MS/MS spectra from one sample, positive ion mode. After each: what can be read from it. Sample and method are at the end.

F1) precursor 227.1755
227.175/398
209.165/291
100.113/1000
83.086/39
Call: The ion is C12H23N2O2+. Confidence 1.00. It comes off at 2.9 min.
Peak formulas, by exact mass: m/z 100.113 C6H14N+ | m/z 209.165 C12H21N2O+ (H2O lost) | m/z 227.175 C12H23N2O2+ precursor

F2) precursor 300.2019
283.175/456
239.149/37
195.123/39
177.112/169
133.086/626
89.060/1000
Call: C12H26O7, seen as [M+NH4]+; assigned to Hexaethylene glycol, OCCOCCOCCOCCOCCOCCO. Class: Organooxygen compounds. Confidence 0.95. It comes off at 2.9 min.
Possible structures for C12H26O7 [M+NH4]+ (probability): Hexaethylene glycol, OCCOCCOCCOCCOCCOCCO, p=0.95 | other, p=0.05
Peak formulas, by exact mass: m/z 89.060 C4H9O2+ from *CCOCCO | m/z 283.175 C12H27O7+ (NH3 lost)

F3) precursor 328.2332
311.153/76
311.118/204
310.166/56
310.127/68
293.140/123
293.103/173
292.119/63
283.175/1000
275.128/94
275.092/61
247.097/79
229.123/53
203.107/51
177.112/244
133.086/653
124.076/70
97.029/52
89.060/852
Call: Likely formula C14H30O7 ([M+NH4]+, ion C14H34NO7+). Class: Organooxygen compounds. Confidence 0.95. It comes off at 2.9 min.
Peak formulas, by exact mass: m/z 89.060 C4H9O2+ | m/z 97.029 C5H5O2+ | m/z 177.112 C8H17O4+ | m/z 283.175 C12H27O7+ (C2H7N lost)

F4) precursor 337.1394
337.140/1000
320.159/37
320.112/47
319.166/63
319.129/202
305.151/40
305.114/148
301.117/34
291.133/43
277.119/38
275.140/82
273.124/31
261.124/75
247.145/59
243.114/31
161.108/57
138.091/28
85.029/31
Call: The ion is C16H21N2O6+. Confidence 1.00. It comes off at 3.0 min.
Peak formulas, by exact mass: m/z 85.029 C4H5O2+ | m/z 138.091 C8H12NO+ | m/z 161.108 C10H13N2+ | m/z 243.114 C14H15N2O2+ (C2H6O4 lost) | m/z 247.145 C14H19N2O2+ (C2H2O4 lost) | m/z 261.124 C14H17N2O3+ (C2H4O3 lost) | m/z 273.124 C15H17N2O3+ (CH2O2 + H2O lost) | m/z 275.140 C15H19N2O3+ (CH2O3 lost) | m/z 277.119 C14H17N2O4+ (C2H4O2 lost) | m/z 305.114 C15H17N2O5+ (CH4O lost) | m/z 319.129 C16H19N2O5+ (H2O lost) | m/z 337.140 C16H21N2O6+ precursor

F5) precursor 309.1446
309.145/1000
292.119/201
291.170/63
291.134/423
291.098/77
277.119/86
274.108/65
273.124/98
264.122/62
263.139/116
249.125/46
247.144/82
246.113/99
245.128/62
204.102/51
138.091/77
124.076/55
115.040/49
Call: The ion is C15H21N2O5+. Confidence 0.99. It comes off at 3.0 min.
Peak formulas, by exact mass: m/z 115.040 C5H7O3+ | m/z 124.076 C7H10NO+ | m/z 138.091 C8H12NO+ | m/z 204.102 C12H14NO2+ | m/z 246.113 C14H16NO3+ (CH5NO2 lost) | m/z 247.144 C14H19N2O2+ (CH2O3 lost) | m/z 249.125 C13H17N2O3+ (C2H4O2 lost) | m/z 263.139 C14H19N2O3+ (CH2O2 lost) | m/z 273.124 C15H17N2O3+ (2 H2O lost) | m/z 274.108 C15H16NO4+ (H2O + NH3 lost) | m/z 277.119 C14H17N2O4+ (CH4O lost) | m/z 291.134 C15H19N2O4+ (H2O lost) | m/z 292.119 C15H18NO5+ (NH3 lost) | m/z 309.145 C15H21N2O5+ precursor

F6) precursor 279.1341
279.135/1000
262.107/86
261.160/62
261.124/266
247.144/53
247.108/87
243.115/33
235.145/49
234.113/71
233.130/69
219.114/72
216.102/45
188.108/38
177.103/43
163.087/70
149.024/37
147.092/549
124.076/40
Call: The ion is C14H19N2O4+. Confidence 0.95. It comes off at 3.0 min.
Peak formulas, by exact mass: m/z 124.076 C7H10NO+ | m/z 147.092 C9H11N2+ | m/z 149.024 C8H5O3+ | m/z 163.087 C9H11N2O+ | m/z 177.103 C10H13N2O+ | m/z 188.108 C12H14NO+ (C2H5NO3 lost) | m/z 216.102 C13H14NO2+ (CH5NO2 lost) | m/z 219.114 C12H15N2O2+ (C2H4O2 lost) | m/z 234.113 C13H16NO3+ (CH3NO lost) | m/z 235.145 C13H19N2O2+ (CO2 lost) | m/z 247.108 C13H15N2O3+ (CH4O lost) | m/z 261.124 C14H17N2O3+ (H2O lost) | m/z 279.135 C14H19N2O4+ precursor

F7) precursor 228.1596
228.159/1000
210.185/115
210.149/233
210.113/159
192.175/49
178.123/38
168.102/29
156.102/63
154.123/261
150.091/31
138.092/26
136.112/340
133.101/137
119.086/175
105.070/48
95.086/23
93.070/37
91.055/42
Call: Likely formula C12H21NO3 ([M+H]+, ion C12H22NO3+). Confidence 0.94. It comes off at 3.0 min.
Peak formulas, by exact mass: m/z 91.055 C7H7+ | m/z 93.070 C7H9+ | m/z 95.086 C7H11+ | m/z 105.070 C8H9+ | m/z 119.086 C9H11+ | m/z 136.112 C9H14N+ (C3H8O3 lost) | m/z 138.092 C8H12NO+ (C4H10O2 lost) | m/z 150.091 C9H12NO+ (C3H10O2 lost) | m/z 154.123 C9H16NO+ (C3H6O2 lost) | m/z 156.102 C8H14NO2+ (C4H8O lost) | m/z 168.102 C9H14NO2+ (C3H8O lost) | m/z 178.123 C11H16NO+ (CH6O2 lost) | m/z 210.149 C12H20NO2+ (H2O lost) | m/z 228.159 C12H22NO3+ precursor

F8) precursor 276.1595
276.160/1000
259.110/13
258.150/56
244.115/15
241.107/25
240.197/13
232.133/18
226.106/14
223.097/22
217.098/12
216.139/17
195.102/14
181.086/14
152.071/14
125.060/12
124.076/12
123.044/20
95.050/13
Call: The ion is C16H22NO3+. Confidence 0.94. It comes off at 3.0 min.
Peak formulas, by exact mass: m/z 95.050 C6H7O+ | m/z 123.044 C7H7O2+ | m/z 124.076 C7H10NO+ | m/z 125.060 C7H9O2+ | m/z 152.071 C8H10NO2+ | m/z 181.086 C10H13O3+ (C6H9N lost) | m/z 195.102 C11H15O3+ (C5H7N lost) | m/z 216.139 C14H18NO+ (C2H4O2 lost) | m/z 258.150 C16H20NO2+ (H2O lost) | m/z 276.160 C16H22NO3+ precursor

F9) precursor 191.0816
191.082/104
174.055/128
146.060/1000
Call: The ion is C10H11N2O2+. Confidence 1.00. It comes off at 3.0 min.
Peak formulas, by exact mass: m/z 146.060 C9H8NO+ (CH3NO lost) | m/z 174.055 C10H8NO2+ (NH3 lost) | m/z 191.082 C10H11N2O2+ precursor

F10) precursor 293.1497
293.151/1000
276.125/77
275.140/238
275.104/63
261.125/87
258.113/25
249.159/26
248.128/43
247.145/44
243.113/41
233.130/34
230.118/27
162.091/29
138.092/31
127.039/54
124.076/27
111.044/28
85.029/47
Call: The ion is C15H21N2O4+. Confidence 1.00. It comes off at 3.0 min.
Peak formulas, by exact mass: m/z 85.029 C4H5O2+ | m/z 111.044 C6H7O2+ | m/z 124.076 C7H10NO+ | m/z 127.039 C6H7O3+ | m/z 138.092 C8H12NO+ | m/z 162.091 C10H12NO+ | m/z 230.118 C14H16NO2+ (CH5NO2 lost) | m/z 243.113 C14H15N2O2+ (CH6O2 lost) | m/z 247.145 C14H19N2O2+ (CH2O2 lost) | m/z 258.113 C15H16NO3+ (H2O + NH3 lost) | m/z 261.125 C14H17N2O3+ (CH4O lost) | m/z 275.140 C15H19N2O3+ (H2O lost) | m/z 276.125 C15H18NO4+ (NH3 lost) | m/z 293.151 C15H21N2O4+ precursor

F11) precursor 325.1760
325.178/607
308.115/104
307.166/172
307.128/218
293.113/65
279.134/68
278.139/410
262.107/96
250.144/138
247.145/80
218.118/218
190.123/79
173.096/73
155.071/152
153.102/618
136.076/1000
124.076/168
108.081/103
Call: The ion is C16H25N2O5+. Confidence 0.98. It comes off at 3.1 min.
Peak formulas, by exact mass: m/z 108.081 C7H10N+ | m/z 124.076 C7H10NO+ | m/z 136.076 C8H10NO+ | m/z 153.102 C8H13N2O+ | m/z 155.071 C8H11O3+ | m/z 173.096 C12H13O+ | m/z 190.123 C12H16NO+ | m/z 218.118 C13H16NO2+ | m/z 247.145 C14H19N2O2+ (C2H6O3 lost) | m/z 250.144 C14H20NO3+ (C2H5NO2 lost) | m/z 278.139 C15H20NO4+ (CH5NO lost) | m/z 307.166 C16H23N2O4+ (H2O lost) | m/z 325.178 C16H25N2O5+ precursor

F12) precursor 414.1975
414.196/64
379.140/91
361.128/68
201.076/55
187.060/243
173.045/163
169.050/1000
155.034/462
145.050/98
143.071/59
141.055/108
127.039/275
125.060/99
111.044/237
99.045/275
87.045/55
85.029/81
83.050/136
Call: Likely formula C16H28O11 ([M+NH4]+, ion C16H32NO11+). Class: Organooxygen compounds. Confidence 0.95. It comes off at 3.1 min.
Peak formulas, by exact mass: m/z 83.050 C5H7O+ | m/z 85.029 C4H5O2+ | m/z 87.045 C4H7O2+ | m/z 99.045 C5H7O2+ | m/z 111.044 C6H7O2+ | m/z 125.060 C7H9O2+ | m/z 127.039 C6H7O3+ | m/z 141.055 C7H9O3+ | m/z 143.071 C7H11O3+ | m/z 145.050 C6H9O4+ | m/z 155.034 C7H7O4+ | m/z 169.050 C8H9O4+ | m/z 173.045 C7H9O5+ | m/z 187.060 C8H11O5+ | m/z 201.076 C9H13O5+ | m/z 414.196 C16H32NO11+ precursor

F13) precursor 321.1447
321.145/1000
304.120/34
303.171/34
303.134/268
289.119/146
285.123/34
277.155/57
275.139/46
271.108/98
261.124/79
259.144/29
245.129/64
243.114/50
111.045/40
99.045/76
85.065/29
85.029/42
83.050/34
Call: The ion is C16H21N2O5+. Confidence 1.00. It comes off at 3.1 min.
Peak formulas, by exact mass: m/z 83.050 C5H7O+ | m/z 85.029 C4H5O2+ | m/z 85.065 C5H9O+ | m/z 99.045 C5H7O2+ | m/z 111.045 C6H7O2+ | m/z 243.114 C14H15N2O2+ (C2H6O3 lost) | m/z 245.129 C14H17N2O2+ (C2H4O3 lost) | m/z 259.144 C15H19N2O2+ (CH2O3 lost) | m/z 261.124 C14H17N2O3+ (C2H4O2 lost) | m/z 271.108 C15H15N2O3+ (CH6O2 lost) | m/z 277.155 C15H21N2O3+ (CO2 lost) | m/z 289.119 C15H17N2O4+ (CH4O lost) | m/z 303.134 C16H19N2O4+ (H2O lost) | m/z 321.145 C16H21N2O5+ precursor

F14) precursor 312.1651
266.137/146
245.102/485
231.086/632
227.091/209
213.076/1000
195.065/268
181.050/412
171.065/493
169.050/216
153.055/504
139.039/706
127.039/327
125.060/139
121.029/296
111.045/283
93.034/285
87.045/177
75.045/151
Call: Likely formula C12H22O8 ([M+NH4]+, ion C12H26NO8+). Confidence 0.92. It comes off at 3.1 min.
Peak formulas, by exact mass: m/z 75.045 C3H7O2+ | m/z 87.045 C4H7O2+ | m/z 93.034 C6H5O+ | m/z 111.045 C6H7O2+ | m/z 121.029 C7H5O2+ | m/z 125.060 C7H9O2+ | m/z 127.039 C6H7O3+ | m/z 139.039 C7H7O3+ | m/z 153.055 C8H9O3+ | m/z 169.050 C8H9O4+ | m/z 171.065 C8H11O4+ | m/z 181.050 C9H9O4+ | m/z 195.065 C10H11O4+ | m/z 213.076 C10H13O5+ (C2H13NO3 lost) | m/z 227.091 C11H15O5+ (CH11NO3 lost) | m/z 245.102 C11H17O6+ (CH9NO2 lost)

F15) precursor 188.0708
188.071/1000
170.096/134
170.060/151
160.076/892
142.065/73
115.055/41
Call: The ion is C11H10NO2+. Confidence 1.00. It comes off at 3.2 min.
Peak formulas, by exact mass: m/z 115.055 C9H7+ (C2H3NO2 lost) | m/z 142.065 C10H8N+ (CH2O2 lost) | m/z 160.076 C10H10NO+ (CO lost) | m/z 170.060 C11H8NO+ (H2O lost) | m/z 188.071 C11H10NO2+ precursor

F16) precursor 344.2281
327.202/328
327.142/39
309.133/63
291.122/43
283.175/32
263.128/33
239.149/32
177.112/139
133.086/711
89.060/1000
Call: C14H30O8, seen as [M+NH4]+; assigned to heptaethylene glycol, OCCOCCOCCOCCOCCOCCOCCO. Class: Organooxygen compounds. Confidence 0.94. It comes off at 3.2 min.
Possible structures for C14H30O8 [M+NH4]+ (probability): heptaethylene glycol, OCCOCCOCCOCCOCCOCCOCCO, p=0.94 | other, p=0.06
Peak formulas, by exact mass: m/z 89.060 C4H9O2+ from *CCOCCO | m/z 177.112 C8H17O4+ from *CCOCCOCCOCCO | m/z 327.202 C14H31O8+ (NH3 lost)

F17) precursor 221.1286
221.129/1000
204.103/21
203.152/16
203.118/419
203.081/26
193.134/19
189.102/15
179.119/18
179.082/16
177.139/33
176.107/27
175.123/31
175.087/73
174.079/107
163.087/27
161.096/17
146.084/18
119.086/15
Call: Likely formula C12H16N2O2 ([M+H]+, ion C12H17N2O2+). Confidence 0.84. It comes off at 3.2 min.
Peak formulas, by exact mass: m/z 161.096 C11H13O+ (CH4N2O lost) | m/z 163.087 C9H11N2O+ (C3H6O lost) | m/z 174.079 C10H10N2O+• | m/z 175.087 C10H11N2O+ (C2H6O lost) | m/z 175.123 C11H15N2+ (CH2O2 lost) | m/z 176.107 C11H14NO+ (CH3NO lost) | m/z 177.139 C11H17N2+ (CO2 lost) | m/z 179.119 C10H15N2O+ (C2H2O lost) | m/z 193.134 C11H17N2O+ (CO lost) | m/z 203.118 C12H15N2O+ (H2O lost) | m/z 204.103 C12H14NO2+ (NH3 lost) | m/z 221.129 C12H17N2O2+ precursor

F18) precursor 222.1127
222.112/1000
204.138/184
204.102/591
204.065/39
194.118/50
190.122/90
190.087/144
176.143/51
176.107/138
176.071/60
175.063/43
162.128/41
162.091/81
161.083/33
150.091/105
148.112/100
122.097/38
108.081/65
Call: The ion is C12H16NO3+. Confidence 1.00. It comes off at 3.3 min.
Peak formulas, by exact mass: m/z 108.081 C7H10N+ | m/z 122.097 C8H12N+ | m/z 148.112 C10H14N+ (C2H2O3 lost) | m/z 150.091 C9H12NO+ (C3H4O2 lost) | m/z 162.091 C10H12NO+ (C2H4O2 lost) | m/z 176.071 C10H10NO2+ (C2H6O lost) | m/z 176.107 C11H14NO+ (CH2O2 lost) | m/z 190.087 C11H12NO2+ (CH4O lost) | m/z 194.118 C11H16NO2+ (CO lost) | m/z 204.102 C12H14NO2+ (H2O lost) | m/z 222.112 C12H16NO3+ precursor

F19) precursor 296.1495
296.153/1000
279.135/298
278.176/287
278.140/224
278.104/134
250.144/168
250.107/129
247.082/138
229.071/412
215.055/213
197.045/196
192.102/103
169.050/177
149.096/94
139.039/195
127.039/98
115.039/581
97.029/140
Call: The ion is C15H22NO5+. Confidence 0.95. It comes off at 3.3 min.
Peak formulas, by exact mass: m/z 97.029 C5H5O2+ | m/z 115.039 C5H7O3+ | m/z 127.039 C6H7O3+ | m/z 139.039 C7H7O3+ | m/z 149.096 C10H13O+ | m/z 169.050 C8H9O4+ | m/z 192.102 C11H14NO2+ | m/z 197.045 C9H9O5+ (C6H13N lost) | m/z 278.140 C15H20NO4+ (H2O lost) | m/z 296.153 C15H22NO5+ precursor

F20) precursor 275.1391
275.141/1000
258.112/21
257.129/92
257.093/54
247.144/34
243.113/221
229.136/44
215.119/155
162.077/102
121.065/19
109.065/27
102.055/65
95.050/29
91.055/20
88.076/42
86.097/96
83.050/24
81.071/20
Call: The ion is C15H19N2O3+. Confidence 0.99. It comes off at 3.3 min.
Peak formulas, by exact mass: m/z 81.071 C6H9+ | m/z 83.050 C5H7O+ | m/z 86.097 C5H12N+ | m/z 88.076 C4H10NO+ | m/z 91.055 C7H7+ | m/z 95.050 C6H7O+ | m/z 102.055 C4H8NO2+ | m/z 109.065 C7H9O+ | m/z 121.065 C8H9O+ | m/z 215.119 C13H15N2O+ (C2H4O2 lost) | m/z 243.113 C14H15N2O2+ (CH4O lost) | m/z 247.144 C14H19N2O2+ (CO lost) | m/z 257.129 C15H17N2O2+ (H2O lost) | m/z 275.141 C15H19N2O3+ precursor

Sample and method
Source given for the study: environmental samples
Mass spectrometer: Q Exactive
Extract: solid-phase extraction, PPL cartridge
Setting: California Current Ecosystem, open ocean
Material: seawater dissolved organic matter
Project: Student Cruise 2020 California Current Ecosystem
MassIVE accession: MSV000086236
